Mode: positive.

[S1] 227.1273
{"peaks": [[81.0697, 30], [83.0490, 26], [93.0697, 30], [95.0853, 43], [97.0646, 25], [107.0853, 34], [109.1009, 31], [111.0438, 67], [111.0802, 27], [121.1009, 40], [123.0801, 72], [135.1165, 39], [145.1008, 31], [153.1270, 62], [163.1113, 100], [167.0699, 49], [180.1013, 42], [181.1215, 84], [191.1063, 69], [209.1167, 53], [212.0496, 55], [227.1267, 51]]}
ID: Level 4: C12H19O4+. RT = 3.8 min.
Peak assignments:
81.0697 C6H9+
83.0490 C5H7O+
93.0697 C7H9+
95.0853 C7H11+
97.0646 C6H9O+
107.0853 C8H11+
109.1009 C8H13+
111.0438 C6H7O2+
111.0802 C7H11O+
123.0801 C8H11O+
135.1165 C10H15+ (C2H4O4 lost)
145.1008 C11H13+ (CH6O4 lost)
153.1270 C10H17O+ (C2H2O3 lost)
163.1113 C11H15O+ (CH2O2 + H2O lost)
167.0699 C9H11O3+ (C3H8O lost)
181.1215 C11H17O2+ (CH2O2 lost)
191.1063 C12H15O2+ (2 H2O lost)
209.1167 C12H17O3+ (H2O lost)
227.1267 C12H19O4+ precursor

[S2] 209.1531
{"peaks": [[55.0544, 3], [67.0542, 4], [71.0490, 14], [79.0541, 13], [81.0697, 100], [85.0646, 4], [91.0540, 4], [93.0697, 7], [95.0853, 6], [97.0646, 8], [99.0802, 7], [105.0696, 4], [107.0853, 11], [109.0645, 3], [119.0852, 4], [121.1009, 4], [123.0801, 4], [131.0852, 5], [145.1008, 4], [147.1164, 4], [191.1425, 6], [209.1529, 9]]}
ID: Composition C13H21O2+; not identified further. RT = 3.6 min.
Peak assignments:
71.0490 C4H7O+
79.0541 C6H7+
81.0697 C6H9+
93.0697 C7H9+
95.0853 C7H11+
97.0646 C6H9O+
99.0802 C6H11O+
105.0696 C8H9+
107.0853 C8H11+
131.0852 C10H11+ (C3H10O2 lost)
191.1425 C13H19O+ (H2O lost)
209.1529 C13H21O2+ precursor

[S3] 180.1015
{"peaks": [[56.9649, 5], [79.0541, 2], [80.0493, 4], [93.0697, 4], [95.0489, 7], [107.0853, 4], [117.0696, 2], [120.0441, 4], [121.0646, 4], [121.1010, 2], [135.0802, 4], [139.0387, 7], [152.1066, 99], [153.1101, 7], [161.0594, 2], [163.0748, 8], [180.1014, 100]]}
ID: Composition C10H14NO2+; not identified further. RT = 3.8 min.
Peak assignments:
95.0489 C6H7O+ (C4H7NO lost)
121.0646 C8H9O+ (C2H5NO lost)
152.1066 C9H14NO+ (CO lost)
163.0748 C10H11O2+ (NH3 lost)
180.1014 C10H14NO2+ precursor

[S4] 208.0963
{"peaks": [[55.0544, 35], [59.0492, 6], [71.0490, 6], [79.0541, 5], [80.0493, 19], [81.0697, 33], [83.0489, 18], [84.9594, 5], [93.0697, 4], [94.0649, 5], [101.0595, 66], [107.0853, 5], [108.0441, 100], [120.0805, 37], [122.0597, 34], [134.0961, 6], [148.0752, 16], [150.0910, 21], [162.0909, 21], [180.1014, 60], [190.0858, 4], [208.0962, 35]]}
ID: Composition C11H14NO3+; not identified further. RT = 3.7 min.
Peak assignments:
55.0544 C4H7+
59.0492 C3H7O+
71.0490 C4H7O+
79.0541 C6H7+
80.0493 C5H6N+
81.0697 C6H9+
83.0489 C5H7O+
93.0697 C7H9+
94.0649 C6H8N+
101.0595 C5H9O2+
107.0853 C8H11+
108.0441 C6H6NO+
120.0805 C8H10N+ (C3H4O3 lost)
122.0597 C7H8NO+ (C4H6O2 lost)
134.0961 C9H12N+ (C2H2O3 lost)
148.0752 C9H10NO+ (C2H4O2 lost)
150.0910 C9H12NO+ (C2H2O2 lost)
162.0909 C10H12NO+ (CH2O2 lost)
180.1014 C10H14NO2+ (CO lost)
208.0962 C11H14NO3+ precursor

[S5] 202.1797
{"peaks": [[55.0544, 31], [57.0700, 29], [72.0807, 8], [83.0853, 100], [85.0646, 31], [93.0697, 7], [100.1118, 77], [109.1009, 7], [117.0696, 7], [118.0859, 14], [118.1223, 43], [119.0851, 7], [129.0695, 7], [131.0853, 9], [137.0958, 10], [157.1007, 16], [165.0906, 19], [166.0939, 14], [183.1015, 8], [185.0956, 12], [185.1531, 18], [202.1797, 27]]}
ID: Ion C11H24NO2+, likely [M+H]+ of C11H23NO2; structure open. RT = 3.7 min.
Peak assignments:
55.0544 C4H7+
57.0700 C4H9+
72.0807 C4H10N+
83.0853 C6H11+
85.0646 C5H9O+
93.0697 C7H9+
100.1118 C6H14N+
109.1009 C8H13+ (C3H11NO2 lost)
118.0859 C5H12NO2+ (C6H12 lost)
118.1223 C6H16NO+ (C5H8O lost)
185.1531 C11H21O2+ (NH3 lost)
202.1797 C11H24NO2+ precursor

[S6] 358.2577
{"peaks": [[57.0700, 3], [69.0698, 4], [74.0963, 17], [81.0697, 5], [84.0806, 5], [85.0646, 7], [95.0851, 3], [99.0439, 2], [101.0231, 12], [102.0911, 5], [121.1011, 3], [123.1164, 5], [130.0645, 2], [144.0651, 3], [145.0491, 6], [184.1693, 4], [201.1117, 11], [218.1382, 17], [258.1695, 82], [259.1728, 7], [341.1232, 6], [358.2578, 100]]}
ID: Ion C19H36NO5+, likely [M+H]+ of C19H35NO5; structure open. RT = 3.7 min.
Peak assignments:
69.0698 C5H9+
74.0963 C4H12N+
81.0697 C6H9+
84.0806 C5H10N+
85.0646 C5H9O+
101.0231 C4H5O3+
102.0911 C5H12NO+
145.0491 C6H9O4+
184.1693 C11H22NO+
201.1117 C10H17O4+
218.1382 C10H20NO4+
258.1695 C13H24NO4+
358.2578 C19H36NO5+ precursor
Possible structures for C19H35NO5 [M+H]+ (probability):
CCCCOC(=O)CCC(=O)OCCN1C(C)(C)CC(O)CC1(C)C (in silico): 20%
CC(C)COC(=O)CCC(=O)OCCN1C(C)(C)CC(O)CC1(C)C (in silico): 3%
not listed: 77%

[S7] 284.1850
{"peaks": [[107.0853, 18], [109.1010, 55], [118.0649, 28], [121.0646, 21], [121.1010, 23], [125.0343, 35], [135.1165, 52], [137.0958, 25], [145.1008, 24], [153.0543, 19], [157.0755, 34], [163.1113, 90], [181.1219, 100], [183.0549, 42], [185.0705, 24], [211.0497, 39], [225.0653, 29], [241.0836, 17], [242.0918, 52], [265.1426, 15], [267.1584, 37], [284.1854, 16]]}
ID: Composition C15H26NO4+; not identified further. RT = 3.7 min.
Peak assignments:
107.0853 C8H11+
109.1010 C8H13+
121.0646 C8H9O+
135.1165 C10H15+
137.0958 C9H13O+
145.1008 C11H13+
153.0543 C8H9O3+
163.1113 C11H15O+
181.1219 C11H17O2+
267.1584 C15H23O4+ (NH3 lost)
284.1854 C15H26NO4+ precursor

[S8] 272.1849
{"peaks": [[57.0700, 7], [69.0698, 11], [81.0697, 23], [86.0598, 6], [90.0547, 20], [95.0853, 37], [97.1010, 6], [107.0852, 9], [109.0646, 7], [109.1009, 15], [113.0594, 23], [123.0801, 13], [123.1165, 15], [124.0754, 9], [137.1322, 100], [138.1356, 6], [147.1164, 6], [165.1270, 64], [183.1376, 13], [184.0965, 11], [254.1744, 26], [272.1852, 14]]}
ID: Composition C14H26NO4+; not identified further. RT = 3.6 min.
Peak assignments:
57.0700 C4H9+
69.0698 C5H9+
81.0697 C6H9+
86.0598 C4H8NO+
90.0547 C3H8NO2+
95.0853 C7H11+
97.1010 C7H13+
107.0852 C8H11+
109.0646 C7H9O+
109.1009 C8H13+
113.0594 C6H9O2+
123.0801 C8H11O+
124.0754 C7H10NO+
137.1322 C10H17+
147.1164 C11H15+
165.1270 C11H17O+
183.1376 C11H19O2+ (C3H7NO2 lost)
184.0965 C9H14NO3+ (C5H12O lost)
254.1744 C14H24NO3+ (H2O lost)
272.1852 C14H26NO4+ precursor

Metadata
Sample origin: Alternaria
Acquired on: Q Exactive
Study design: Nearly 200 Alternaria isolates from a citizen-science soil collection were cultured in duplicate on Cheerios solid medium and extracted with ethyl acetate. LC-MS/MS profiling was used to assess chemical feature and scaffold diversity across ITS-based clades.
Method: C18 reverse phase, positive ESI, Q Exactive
Time: 3 weeks
Extract: ethyl acetate
Material: fungal culture extract
Dataset: Chemical and Genetic Fungal Diversity
